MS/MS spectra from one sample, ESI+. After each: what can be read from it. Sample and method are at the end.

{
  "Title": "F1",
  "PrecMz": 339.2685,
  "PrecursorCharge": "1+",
  "data": {"69.0700": [2278, "C5H9+"], "81.0701": [8491, "C6H9+"], "93.0698": [2319, "C7H9+"], "95.0851": [7182, "C7H11+"], "107.0852": [2206, "C8H11+"], "109.1005": [7182, "C8H13+"], "119.0853": [2329, "C9H11+"], "135.1160": [2172, "C10H15+"], "180.1010": 5869, "321.2582": [10000, "C24H33+ loss of H2O"]}
}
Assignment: Tentative composition C24H35O+. Confidence 0.78. Eluted at 5.1 min.

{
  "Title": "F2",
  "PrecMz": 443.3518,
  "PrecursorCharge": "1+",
  "data": {"95.0856": [5430, "C7H11+"], "97.0649": 3953, "119.0855": [4153, "C9H11+"], "121.1013": [5181, "C9H13+"], "133.1013": [4866, "C10H13+"], "147.1168": [3831, "C11H15+"], "175.1482": [3979, "C13H19+"], "177.1639": [10000, "C13H21+"], "189.1640": [5034, "C14H21+"], "443.3529": [7344, "C29H47O3+ (precursor)"]}
}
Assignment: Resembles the [M+H]+ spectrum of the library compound (C=C(C)C1CCC2(C(=O)O)CCC3(C)C(CCC4C5(C)CCC(=O)C(C)(C)C5C(O)CC43C)C12, m/z 471.3469); the precursor differs by -CO. (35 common, 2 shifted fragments) Ion C29H47O3+, neutral C29H46O3. Treat the relationship as a lead only. Eluted at 6.0 min.
